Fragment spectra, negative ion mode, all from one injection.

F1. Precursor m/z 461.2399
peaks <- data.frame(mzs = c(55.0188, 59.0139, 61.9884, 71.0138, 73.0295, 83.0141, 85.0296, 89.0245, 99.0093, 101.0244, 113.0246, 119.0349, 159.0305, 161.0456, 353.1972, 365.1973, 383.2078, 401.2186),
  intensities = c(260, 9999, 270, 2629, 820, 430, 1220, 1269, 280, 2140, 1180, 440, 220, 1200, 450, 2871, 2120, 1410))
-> Composition C22H37O10-; not identified further. Collision energy 27.5.
Peaks: 59.0139 = C2H3O2-; 71.0138 = C3H3O2-; 73.0295 = C3H5O2-; 83.0141 = C4H3O2-; 85.0296 = C4H5O2-; 89.0245 = C3H5O3-; 101.0244 = C4H5O3-; 113.0246 = C5H5O3-; 119.0349 = C4H7O4-; 161.0456 = C6H9O5-; 353.1972 = C19H29O6-; 365.1973 = C20H29O6-; 383.2078 = C20H31O7-; 401.2186 = C20H33O8-

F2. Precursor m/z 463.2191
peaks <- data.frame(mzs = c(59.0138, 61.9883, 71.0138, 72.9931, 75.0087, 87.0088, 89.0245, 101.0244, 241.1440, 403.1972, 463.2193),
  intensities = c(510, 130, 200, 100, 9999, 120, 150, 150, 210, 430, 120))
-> Composition C21H35O11-; not identified further. Collision energy 27.5.
Peaks: 59.0138 = C2H3O2-; 75.0087 = C2H3O3-; 403.1972 = C19H31O9-; 463.2193 = C21H35O11- (precursor)

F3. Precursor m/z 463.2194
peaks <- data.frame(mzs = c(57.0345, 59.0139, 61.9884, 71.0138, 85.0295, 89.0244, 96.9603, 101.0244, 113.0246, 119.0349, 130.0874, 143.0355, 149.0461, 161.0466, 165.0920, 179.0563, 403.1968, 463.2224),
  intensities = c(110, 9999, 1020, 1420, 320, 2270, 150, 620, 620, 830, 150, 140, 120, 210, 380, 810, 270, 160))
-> Composition C21H35O11-; not identified further. Likely class: Prenol lipids. Collision energy 27.5.
Peaks: 59.0139 = C2H3O2-; 71.0138 = C3H3O2-; 89.0244 = C3H5O3-; 101.0244 = C4H5O3-; 113.0246 = C5H5O3-; 119.0349 = C4H7O4-; 179.0563 = C6H11O6-; 463.2224 = C21H35O11- (precursor)

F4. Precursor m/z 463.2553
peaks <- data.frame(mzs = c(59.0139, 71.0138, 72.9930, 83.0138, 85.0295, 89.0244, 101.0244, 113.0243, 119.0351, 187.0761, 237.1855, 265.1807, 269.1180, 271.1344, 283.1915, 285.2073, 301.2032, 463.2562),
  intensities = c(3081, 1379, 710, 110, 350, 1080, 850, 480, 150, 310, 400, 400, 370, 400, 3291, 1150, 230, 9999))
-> Likely formula C22H40O10 ([M-H]-, ion C22H39O10-). Collision energy 27.5.
Peaks: 59.0139 = C2H3O2-; 71.0138 = C3H3O2-; 72.9930 = C2HO3-; 85.0295 = C4H5O2-; 89.0244 = C3H5O3-; 101.0244 = C4H5O3-; 113.0243 = C5H5O3-; 119.0351 = C4H7O4-; 187.0761 = C12H11O2-; 237.1855 = C15H25O2-; 265.1807 = C16H25O3-; 283.1915 = C16H27O4-; 285.2073 = C16H29O4-; 463.2562 = C22H39O10- (precursor)

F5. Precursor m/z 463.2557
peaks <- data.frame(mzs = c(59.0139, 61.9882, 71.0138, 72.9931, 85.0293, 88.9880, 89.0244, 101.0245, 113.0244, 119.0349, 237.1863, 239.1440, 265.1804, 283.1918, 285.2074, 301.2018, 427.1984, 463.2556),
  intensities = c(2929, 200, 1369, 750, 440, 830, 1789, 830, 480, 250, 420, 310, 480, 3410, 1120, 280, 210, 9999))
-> Likely formula C22H40O10 ([M-H]-, ion C22H39O10-). Collision energy 27.5.
Peaks: 59.0139 = C2H3O2-; 71.0138 = C3H3O2-; 72.9931 = C2HO3-; 85.0293 = C4H5O2-; 88.9880 = C2HO4-; 89.0244 = C3H5O3-; 101.0245 = C4H5O3-; 113.0244 = C5H5O3-; 119.0349 = C4H7O4-; 237.1863 = C15H25O2-; 239.1440 = C17H19O-; 265.1804 = C16H25O3-; 283.1918 = C16H27O4-; 285.2074 = C16H29O4-; 301.2018 = C16H29O5-; 463.2556 = C22H39O10- (precursor)

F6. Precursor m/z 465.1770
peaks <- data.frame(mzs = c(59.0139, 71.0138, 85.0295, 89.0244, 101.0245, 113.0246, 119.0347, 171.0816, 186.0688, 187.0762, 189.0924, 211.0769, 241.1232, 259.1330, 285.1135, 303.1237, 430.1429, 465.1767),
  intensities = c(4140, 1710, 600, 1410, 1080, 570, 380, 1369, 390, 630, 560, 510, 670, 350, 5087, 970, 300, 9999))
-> Likely formula C23H30O10 ([M-H]-, ion C23H29O10-). Collision energy 27.5.
Peaks: 59.0139 = C2H3O2-; 71.0138 = C3H3O2-; 85.0295 = C4H5O2-; 89.0244 = C3H5O3-; 101.0245 = C4H5O3-; 113.0246 = C5H5O3-; 119.0347 = C4H7O4-; 171.0816 = C12H11O-; 187.0762 = C12H11O2-; 189.0924 = C12H13O2-; 211.0769 = C14H11O2-; 241.1232 = C16H17O2-; 259.1330 = C16H19O3-; 285.1135 = C17H17O4-; 303.1237 = C17H19O5-; 465.1767 = C23H29O10- (precursor)

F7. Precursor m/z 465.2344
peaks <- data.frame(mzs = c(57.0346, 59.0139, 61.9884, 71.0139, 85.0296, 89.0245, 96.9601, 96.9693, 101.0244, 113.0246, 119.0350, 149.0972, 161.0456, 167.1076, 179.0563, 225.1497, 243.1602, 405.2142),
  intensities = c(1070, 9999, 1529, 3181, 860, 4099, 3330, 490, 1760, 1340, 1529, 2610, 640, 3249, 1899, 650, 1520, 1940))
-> Composition C21H37O11-; not identified further. Collision energy 27.5.
Peaks: 57.0346 = C3H5O-; 59.0139 = C2H3O2-; 71.0139 = C3H3O2-; 85.0296 = C4H5O2-; 89.0245 = C3H5O3-; 101.0244 = C4H5O3-; 113.0246 = C5H5O3-; 119.0350 = C4H7O4-; 149.0972 = C10H13O-; 161.0456 = C6H9O5-; 167.1076 = C10H15O2-; 179.0563 = C6H11O6-; 225.1497 = C13H21O3-; 243.1602 = C13H23O4-

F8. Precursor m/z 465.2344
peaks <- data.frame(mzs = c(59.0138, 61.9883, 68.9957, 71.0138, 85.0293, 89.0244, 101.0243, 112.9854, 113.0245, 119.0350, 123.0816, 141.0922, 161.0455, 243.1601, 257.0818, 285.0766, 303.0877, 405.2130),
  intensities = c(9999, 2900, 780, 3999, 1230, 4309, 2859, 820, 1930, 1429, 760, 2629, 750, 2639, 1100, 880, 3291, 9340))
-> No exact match. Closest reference: a known compound, CC(O)C=CC1(O)C(C)C(O)C(OC2OC(CO)C(O)C(O)C2O)CC1(C)C ([M+HCOO]- 451.2185), shifted by +14.0157 (+CH2). That gives C20H36O9 ([M+HCOO]-). The link is tentative. Collision energy 27.5.
Peaks: 59.0138 = C2H3O2-; 71.0138 = C3H3O2-; 85.0293 = C4H5O2-; 89.0244 = C3H5O3-; 101.0243 = C4H5O3-; 113.0245 = C5H5O3-; 119.0350 = C4H7O4-; 141.0922 = C8H13O2-; 161.0455 = C6H9O5-; 243.1601 = C13H23O4-; 405.2130 = C19H33O9-

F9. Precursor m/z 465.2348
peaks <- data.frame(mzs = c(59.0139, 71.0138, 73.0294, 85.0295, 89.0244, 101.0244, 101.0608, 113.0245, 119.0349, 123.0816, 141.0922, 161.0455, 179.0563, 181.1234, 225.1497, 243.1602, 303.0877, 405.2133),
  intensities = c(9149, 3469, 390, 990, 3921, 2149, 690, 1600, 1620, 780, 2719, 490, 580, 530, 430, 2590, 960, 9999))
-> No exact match. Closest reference: a known compound, CC(O)C=CC1(O)C(C)C(O)C(OC2OC(CO)C(O)C(O)C2O)CC1(C)C ([M+HCOO]- 451.2185), shifted by +14.0157 (+CH2). Likely C20H36O9, observed as [M+HCOO]-. Most simply one more CH2 (methylated form or homolog), position undetermined. The scaffold is a hypothesis. Collision energy 27.5.
Peaks: 59.0139 = C2H3O2-; 71.0138 = C3H3O2-; 73.0294 = C3H5O2-; 85.0295 = C4H5O2-; 89.0244 = C3H5O3-; 101.0244 = C4H5O3-; 113.0245 = C5H5O3-; 119.0349 = C4H7O4-; 141.0922 = C8H13O2-; 161.0455 = C6H9O5-; 179.0563 = C6H11O6-; 243.1602 = C13H23O4-; 405.2133 = C19H33O9-

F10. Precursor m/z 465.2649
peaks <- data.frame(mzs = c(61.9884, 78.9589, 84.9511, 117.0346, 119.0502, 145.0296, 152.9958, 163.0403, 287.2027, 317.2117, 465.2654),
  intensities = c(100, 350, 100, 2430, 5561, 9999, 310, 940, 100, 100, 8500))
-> Likely formula C29H38O5 ([M-H]-, ion C29H37O5-). Collision energy 27.5.
Peaks: 117.0346 = C8H5O-; 119.0502 = C8H7O-; 145.0296 = C9H5O2-; 163.0403 = C9H7O3-; 465.2654 = C29H37O5- (precursor)

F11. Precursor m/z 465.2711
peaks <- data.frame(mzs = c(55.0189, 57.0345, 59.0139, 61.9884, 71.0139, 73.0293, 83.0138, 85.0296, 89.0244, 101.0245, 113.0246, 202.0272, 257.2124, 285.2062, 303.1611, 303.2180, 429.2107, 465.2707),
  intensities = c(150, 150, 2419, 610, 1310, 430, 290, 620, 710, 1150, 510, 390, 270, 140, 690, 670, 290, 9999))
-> Composition C22H41O10-; not identified further. Collision energy 27.5.
Peaks: 55.0189 = C3H3O-; 57.0345 = C3H5O-; 59.0139 = C2H3O2-; 71.0139 = C3H3O2-; 73.0293 = C3H5O2-; 83.0138 = C4H3O2-; 85.0296 = C4H5O2-; 89.0244 = C3H5O3-; 101.0245 = C4H5O3-; 113.0246 = C5H5O3-; 202.0272 = C11H6O4-•; 257.2124 = C15H29O3-; 285.2062 = C16H29O4-; 303.2180 = C16H31O5-; 465.2707 = C22H41O10- (precursor)

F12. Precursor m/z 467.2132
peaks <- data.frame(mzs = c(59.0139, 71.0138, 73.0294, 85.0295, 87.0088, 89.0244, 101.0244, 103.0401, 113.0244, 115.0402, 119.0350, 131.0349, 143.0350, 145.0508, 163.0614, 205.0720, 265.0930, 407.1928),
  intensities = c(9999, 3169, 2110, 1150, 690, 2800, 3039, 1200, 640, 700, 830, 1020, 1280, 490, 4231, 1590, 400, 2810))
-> Composition C20H35O12-; not identified further. Collision energy 27.5.
Peaks: 59.0139 = C2H3O2-; 71.0138 = C3H3O2-; 73.0294 = C3H5O2-; 85.0295 = C4H5O2-; 87.0088 = C3H3O3-; 89.0244 = C3H5O3-; 101.0244 = C4H5O3-; 103.0401 = C4H7O3-; 113.0244 = C5H5O3-; 115.0402 = C5H7O3-; 119.0350 = C4H7O4-; 131.0349 = C5H7O4-; 143.0350 = C6H7O4-; 145.0508 = C6H9O4-; 163.0614 = C6H11O5-; 205.0720 = C8H13O6-; 265.0930 = C10H17O8-; 407.1928 = C18H31O10-

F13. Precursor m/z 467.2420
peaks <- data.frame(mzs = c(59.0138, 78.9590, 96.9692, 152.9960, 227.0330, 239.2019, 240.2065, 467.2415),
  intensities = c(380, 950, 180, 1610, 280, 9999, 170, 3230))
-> Lipid: LPG 15:1 (C21H41O9P, [M-H]-). Double-bond position and branching are not determined. Collision energy 27.5.
Peaks: 78.9590 = O3P-; 152.9960 = C3H6O5P-; 239.2019 = C15H27O2-; 467.2415 = C21H40O9P- (precursor)

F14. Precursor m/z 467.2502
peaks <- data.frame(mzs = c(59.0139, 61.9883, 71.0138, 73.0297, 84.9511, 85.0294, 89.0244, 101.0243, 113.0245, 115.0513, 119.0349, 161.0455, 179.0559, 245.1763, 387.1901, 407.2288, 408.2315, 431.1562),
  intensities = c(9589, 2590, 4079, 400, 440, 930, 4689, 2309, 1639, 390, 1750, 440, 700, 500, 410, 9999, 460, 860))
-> Composition C21H39O11-; not identified further. Collision energy 27.5.
Peaks: 59.0139 = C2H3O2-; 71.0138 = C3H3O2-; 73.0297 = C3H5O2-; 85.0294 = C4H5O2-; 89.0244 = C3H5O3-; 101.0243 = C4H5O3-; 113.0245 = C5H5O3-; 119.0349 = C4H7O4-; 161.0455 = C6H9O5-; 179.0559 = C6H11O6-; 245.1763 = C13H25O4-; 407.2288 = C19H35O9-

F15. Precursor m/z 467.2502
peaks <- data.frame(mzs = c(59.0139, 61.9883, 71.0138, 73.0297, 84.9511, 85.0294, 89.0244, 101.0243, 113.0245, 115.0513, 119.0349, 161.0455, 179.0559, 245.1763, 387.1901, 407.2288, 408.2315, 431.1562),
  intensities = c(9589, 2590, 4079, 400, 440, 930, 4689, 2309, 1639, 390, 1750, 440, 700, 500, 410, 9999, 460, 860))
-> Composition C21H39O11-; not identified further. Collision energy 27.5.
Peaks: 59.0139 = C2H3O2-; 71.0138 = C3H3O2-; 73.0297 = C3H5O2-; 85.0294 = C4H5O2-; 89.0244 = C3H5O3-; 101.0243 = C4H5O3-; 113.0245 = C5H5O3-; 119.0349 = C4H7O4-; 161.0455 = C6H9O5-; 179.0559 = C6H11O6-; 245.1763 = C13H25O4-; 407.2288 = C19H35O9-

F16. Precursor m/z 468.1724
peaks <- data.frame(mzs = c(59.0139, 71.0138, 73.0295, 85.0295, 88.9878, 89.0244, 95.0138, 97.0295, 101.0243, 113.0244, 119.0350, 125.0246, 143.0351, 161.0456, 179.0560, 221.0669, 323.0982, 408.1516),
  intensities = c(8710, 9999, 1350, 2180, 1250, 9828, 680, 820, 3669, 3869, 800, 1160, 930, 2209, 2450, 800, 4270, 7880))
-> Likely formula C16H27NO11 ([M+CH3COO]-, ion C18H30NO13-). Collision energy 27.5.
Peaks: 59.0139 = C2H3O2-; 71.0138 = C3H3O2-; 73.0295 = C3H5O2-; 85.0295 = C4H5O2-; 88.9878 = C2HO4-; 89.0244 = C3H5O3-; 95.0138 = C5H3O2-; 97.0295 = C5H5O2-; 101.0243 = C4H5O3-; 113.0244 = C5H5O3-; 119.0350 = C4H7O4-; 125.0246 = C6H5O3-; 143.0351 = C6H7O4-; 161.0456 = C6H9O5-; 179.0560 = C6H11O6-; 221.0669 = C8H13O7-; 323.0982 = C12H19O10-; 408.1516 = C16H26NO11-

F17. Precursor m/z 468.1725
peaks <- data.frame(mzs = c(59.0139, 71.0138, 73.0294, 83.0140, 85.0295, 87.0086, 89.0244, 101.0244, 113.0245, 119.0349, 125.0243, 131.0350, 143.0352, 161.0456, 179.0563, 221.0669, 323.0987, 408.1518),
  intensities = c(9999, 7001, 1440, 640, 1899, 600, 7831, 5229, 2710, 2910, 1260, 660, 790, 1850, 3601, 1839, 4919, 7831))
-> Likely formula C16H27NO11 ([M+CH3COO]-, ion C18H30NO13-). Likely class: Organooxygen compounds. Collision energy 27.5.
Peaks: 59.0139 = C2H3O2-; 71.0138 = C3H3O2-; 73.0294 = C3H5O2-; 83.0140 = C4H3O2-; 85.0295 = C4H5O2-; 87.0086 = C3H3O3-; 89.0244 = C3H5O3-; 101.0244 = C4H5O3-; 113.0245 = C5H5O3-; 119.0349 = C4H7O4-; 125.0243 = C6H5O3-; 131.0350 = C5H7O4-; 143.0352 = C6H7O4-; 161.0456 = C6H9O5-; 179.0563 = C6H11O6-; 221.0669 = C8H13O7-; 323.0987 = C12H19O10-; 408.1518 = C16H26NO11-

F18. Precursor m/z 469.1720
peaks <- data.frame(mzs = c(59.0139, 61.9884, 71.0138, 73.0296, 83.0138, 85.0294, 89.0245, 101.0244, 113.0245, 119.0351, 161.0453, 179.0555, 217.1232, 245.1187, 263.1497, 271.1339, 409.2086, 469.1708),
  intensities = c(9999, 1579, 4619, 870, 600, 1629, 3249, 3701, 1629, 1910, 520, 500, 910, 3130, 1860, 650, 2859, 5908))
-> Composition C22H29O11-; not identified further. Collision energy 27.5.
Peaks: 59.0139 = C2H3O2-; 71.0138 = C3H3O2-; 73.0296 = C3H5O2-; 83.0138 = C4H3O2-; 85.0294 = C4H5O2-; 89.0245 = C3H5O3-; 101.0244 = C4H5O3-; 113.0245 = C5H5O3-; 119.0351 = C4H7O4-; 161.0453 = C6H9O5-; 179.0555 = C6H11O6-; 217.1232 = C14H17O2-; 245.1187 = C15H17O3-; 263.1497 = C12H23O6-; 271.1339 = C17H19O3-; 469.1708 = C22H29O11- (precursor)

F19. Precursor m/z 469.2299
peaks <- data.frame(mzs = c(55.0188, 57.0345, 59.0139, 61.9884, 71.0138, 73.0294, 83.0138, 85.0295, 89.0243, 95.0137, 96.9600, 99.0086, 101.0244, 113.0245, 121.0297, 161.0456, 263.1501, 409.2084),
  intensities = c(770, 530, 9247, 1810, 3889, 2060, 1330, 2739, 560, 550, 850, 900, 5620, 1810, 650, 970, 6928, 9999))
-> Composition C20H37O12-; not identified further. Likely class: Fatty Acyls. Collision energy 27.5.
Peaks: 55.0188 = C3H3O-; 57.0345 = C3H5O-; 59.0139 = C2H3O2-; 71.0138 = C3H3O2-; 73.0294 = C3H5O2-; 83.0138 = C4H3O2-; 85.0295 = C4H5O2-; 89.0243 = C3H5O3-; 95.0137 = C5H3O2-; 99.0086 = C4H3O3-; 101.0244 = C4H5O3-; 113.0245 = C5H5O3-; 121.0297 = C7H5O2-; 161.0456 = C6H9O5-; 263.1501 = C12H23O6-; 409.2084 = C18H33O10-

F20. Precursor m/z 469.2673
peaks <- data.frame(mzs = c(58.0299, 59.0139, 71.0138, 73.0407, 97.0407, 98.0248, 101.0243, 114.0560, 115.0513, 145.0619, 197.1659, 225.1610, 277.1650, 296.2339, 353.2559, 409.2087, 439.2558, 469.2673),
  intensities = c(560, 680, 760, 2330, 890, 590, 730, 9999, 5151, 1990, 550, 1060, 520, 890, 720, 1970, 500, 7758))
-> Likely formula C22H38N4O7 ([M-H]-, ion C22H37N4O7-). Collision energy 27.5.
Peaks: 58.0299 = C2H4NO-; 59.0139 = C2H3O2-; 71.0138 = C3H3O2-; 73.0407 = C2H5N2O-; 97.0407 = C4H5N2O-; 98.0248 = C4H4NO2-; 101.0243 = C4H5O3-; 114.0560 = C5H8NO2-; 115.0513 = C4H7N2O2-; 145.0619 = C5H9N2O3-; 197.1659 = C11H21N2O-; 225.1610 = C12H21N2O2-; 277.1650 = C13H25O6-; 296.2339 = C16H30N3O2-; 353.2559 = C18H33N4O3-; 409.2087 = C19H29N4O6-; 439.2558 = C21H35N4O6-; 469.2673 = C22H37N4O7- (precursor)

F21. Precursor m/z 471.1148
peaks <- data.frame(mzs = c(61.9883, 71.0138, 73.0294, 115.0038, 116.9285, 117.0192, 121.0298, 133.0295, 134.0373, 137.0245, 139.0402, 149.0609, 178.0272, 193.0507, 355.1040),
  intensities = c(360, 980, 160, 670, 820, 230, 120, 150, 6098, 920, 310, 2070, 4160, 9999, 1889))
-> Likely formula C20H24O13 ([M-H]-, ion C20H23O13-). Collision energy 27.5.
Possible structures for C20H24O13 [M-H]- (probability): COc1cc(C=CC(=O)OC(CC(=O)O)C(=O)O)ccc1OC1OC(CO)C(O)C(O)C1O (in silico), p=0.13; none of these, p=0.87
Peaks: 71.0138 = C3H3O2-; 115.0038 = C4H3O4-; 134.0373 = C8H6O2-•; 137.0245 = C7H5O3-; 149.0609 = C9H9O2-; 178.0272 = C9H6O4-•; 193.0507 = C10H9O4-; 355.1040 = C16H19O9-

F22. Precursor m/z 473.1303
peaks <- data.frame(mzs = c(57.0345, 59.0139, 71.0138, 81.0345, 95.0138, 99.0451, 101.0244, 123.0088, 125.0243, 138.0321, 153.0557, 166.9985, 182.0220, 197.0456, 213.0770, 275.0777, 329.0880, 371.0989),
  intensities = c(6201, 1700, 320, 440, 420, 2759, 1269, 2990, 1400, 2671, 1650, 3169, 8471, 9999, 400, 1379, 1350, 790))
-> Likely formula C20H26O13 ([M-H]-, ion C20H25O13-). Likely class: Tannins. Collision energy 27.5.
Peaks: 57.0345 = C3H5O-; 59.0139 = C2H3O2-; 81.0345 = C5H5O-; 95.0138 = C5H3O2-; 99.0451 = C5H7O2-; 101.0244 = C4H5O3-; 125.0243 = C6H5O3-; 138.0321 = C7H6O3-•; 153.0557 = C8H9O3-; 182.0220 = C8H6O5-•; 197.0456 = C9H9O5-; 213.0770 = C10H13O5-; 275.0777 = C11H15O8-; 329.0880 = C14H17O9-; 371.0989 = C16H19O10-

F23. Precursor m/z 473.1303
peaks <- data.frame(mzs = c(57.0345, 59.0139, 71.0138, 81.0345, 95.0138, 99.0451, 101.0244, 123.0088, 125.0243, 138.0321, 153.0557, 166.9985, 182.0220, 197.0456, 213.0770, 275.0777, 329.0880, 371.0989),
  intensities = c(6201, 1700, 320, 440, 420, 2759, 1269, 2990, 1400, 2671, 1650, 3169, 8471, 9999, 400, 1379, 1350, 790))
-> Likely formula C20H26O13 ([M-H]-, ion C20H25O13-). Collision energy 27.5.
Peaks: 57.0345 = C3H5O-; 59.0139 = C2H3O2-; 81.0345 = C5H5O-; 95.0138 = C5H3O2-; 99.0451 = C5H7O2-; 101.0244 = C4H5O3-; 125.0243 = C6H5O3-; 138.0321 = C7H6O3-•; 153.0557 = C8H9O3-; 182.0220 = C8H6O5-•; 197.0456 = C9H9O5-; 213.0770 = C10H13O5-; 275.0777 = C11H15O8-; 329.0880 = C14H17O9-; 371.0989 = C16H19O10-

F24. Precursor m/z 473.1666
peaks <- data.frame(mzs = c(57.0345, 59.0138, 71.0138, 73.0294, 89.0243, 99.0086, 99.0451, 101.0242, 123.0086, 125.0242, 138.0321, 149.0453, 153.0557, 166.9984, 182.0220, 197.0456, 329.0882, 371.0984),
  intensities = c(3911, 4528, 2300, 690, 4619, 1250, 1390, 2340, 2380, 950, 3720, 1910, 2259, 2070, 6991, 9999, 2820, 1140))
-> Likely formula C21H30O12 ([M-H]-, ion C21H29O12-). Collision energy 27.5.
Peaks: 57.0345 = C3H5O-; 59.0138 = C2H3O2-; 71.0138 = C3H3O2-; 73.0294 = C3H5O2-; 89.0243 = C3H5O3-; 99.0086 = C4H3O3-; 99.0451 = C5H7O2-; 101.0242 = C4H5O3-; 125.0242 = C6H5O3-; 138.0321 = C7H6O3-•; 149.0453 = C5H9O5-; 153.0557 = C8H9O3-; 182.0220 = C8H6O5-•; 197.0456 = C9H9O5-; 329.0882 = C14H17O9-; 371.0984 = C16H19O10-

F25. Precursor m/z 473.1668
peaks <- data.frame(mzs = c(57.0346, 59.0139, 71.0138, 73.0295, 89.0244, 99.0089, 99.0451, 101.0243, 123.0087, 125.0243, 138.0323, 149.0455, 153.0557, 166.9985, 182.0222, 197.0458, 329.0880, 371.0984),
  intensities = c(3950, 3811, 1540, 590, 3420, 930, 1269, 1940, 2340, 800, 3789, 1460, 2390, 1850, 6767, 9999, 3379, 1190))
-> Likely formula C21H30O12 ([M-H]-, ion C21H29O12-). Collision energy 27.5.
Peaks: 57.0346 = C3H5O-; 59.0139 = C2H3O2-; 71.0138 = C3H3O2-; 73.0295 = C3H5O2-; 89.0244 = C3H5O3-; 99.0089 = C4H3O3-; 99.0451 = C5H7O2-; 101.0243 = C4H5O3-; 125.0243 = C6H5O3-; 138.0323 = C7H6O3-•; 149.0455 = C5H9O5-; 153.0557 = C8H9O3-; 182.0222 = C8H6O5-•; 197.0458 = C9H9O5-; 329.0880 = C14H17O9-; 371.0984 = C16H19O10-

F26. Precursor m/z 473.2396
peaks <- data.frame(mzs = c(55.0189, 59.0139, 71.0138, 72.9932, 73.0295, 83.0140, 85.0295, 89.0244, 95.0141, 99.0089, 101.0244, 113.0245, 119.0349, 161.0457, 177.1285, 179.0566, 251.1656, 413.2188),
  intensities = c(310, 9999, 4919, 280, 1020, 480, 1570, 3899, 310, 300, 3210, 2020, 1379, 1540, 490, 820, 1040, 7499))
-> Composition C23H37O10-; not identified further. Collision energy 27.5.
Peaks: 59.0139 = C2H3O2-; 71.0138 = C3H3O2-; 73.0295 = C3H5O2-; 83.0140 = C4H3O2-; 85.0295 = C4H5O2-; 89.0244 = C3H5O3-; 101.0244 = C4H5O3-; 113.0245 = C5H5O3-; 119.0349 = C4H7O4-; 161.0457 = C6H9O5-; 177.1285 = C12H17O-; 179.0566 = C6H11O6-; 251.1656 = C15H23O3-; 413.2188 = C21H33O8-

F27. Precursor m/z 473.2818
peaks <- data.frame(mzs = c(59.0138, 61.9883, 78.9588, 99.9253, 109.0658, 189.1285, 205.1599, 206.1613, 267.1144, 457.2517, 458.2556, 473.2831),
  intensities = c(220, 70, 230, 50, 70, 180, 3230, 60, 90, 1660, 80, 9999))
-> Likely formula C28H43O4P ([M-H]-, ion C28H42O4P-). Collision energy 27.5.
Possible structures for C28H43O4P [M-H]- (probability): bis(2,4-ditert-butylphenyl) hydrogen phosphate, CC(C)(C)c1ccc(OP(=O)(O)Oc2ccc(C(C)(C)C)cc2C(C)(C)C)c(C(C)(C)C)c1, p=0.44; bis(3,5-ditert-butyl-4-hydroxyphenyl)phosphinic acid, CC(C)(C)c1cc(P(=O)(O)c2cc(C(C)(C)C)c(O)c(C(C)(C)C)c2)cc(C(C)(C)C)c1O, p=0.11; bis(3,5-ditert-butylphenyl) hydrogen phosphate, CC(C)(C)c1cc(OP(=O)(O)Oc2cc(C(C)(C)C)cc(C(C)(C)C)c2)cc(C(C)(C)C)c1, p=0.04; none of these, p=0.41
Peaks: 78.9588 = O3P-; 189.1285 = C13H17O-; 205.1599 = C14H21O-; 457.2517 = C27H38O4P-; 473.2831 = C28H42O4P- (precursor)

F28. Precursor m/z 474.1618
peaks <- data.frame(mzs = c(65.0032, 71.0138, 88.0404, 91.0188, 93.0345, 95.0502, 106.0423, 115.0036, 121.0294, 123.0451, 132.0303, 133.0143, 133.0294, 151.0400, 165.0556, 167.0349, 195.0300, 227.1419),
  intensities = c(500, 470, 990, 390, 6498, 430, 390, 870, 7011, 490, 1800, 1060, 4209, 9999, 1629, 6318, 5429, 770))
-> Precursor ion composition C20H28NO12-; no structure assigned. Collision energy 27.5.
Peaks: 65.0032 = C4HO-; 71.0138 = C3H3O2-; 88.0404 = C3H6NO2-; 93.0345 = C6H5O-; 95.0502 = C6H7O-; 115.0036 = C4H3O4-; 121.0294 = C7H5O2-; 123.0451 = C7H7O2-; 132.0303 = C4H6NO4-; 133.0143 = C4H5O5-; 133.0294 = C8H5O2-; 151.0400 = C8H7O3-; 165.0556 = C9H9O3-; 167.0349 = C8H7O4-; 195.0300 = C9H7O5-

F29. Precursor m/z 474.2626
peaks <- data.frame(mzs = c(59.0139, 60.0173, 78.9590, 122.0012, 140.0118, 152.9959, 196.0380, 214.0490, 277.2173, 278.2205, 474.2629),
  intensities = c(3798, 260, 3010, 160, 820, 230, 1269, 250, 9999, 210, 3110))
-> Level 3: LPE 18:3 | C23H42NO7P | [M-H]-. Collision energy 27.5.
Peaks: 59.0139 = C2H3O2-; 78.9590 = O3P-; 140.0118 = C2H7NO4P-; 196.0380 = C5H11NO5P-; 277.2173 = C18H29O2-; 474.2629 = C23H41NO7P- (precursor)

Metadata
Species named by the depositors: Manihot esculenta
Acquired on: Q Exactive
Study: Reference metabolome of Manihot esculenta, several tissues, redundant spectra removed
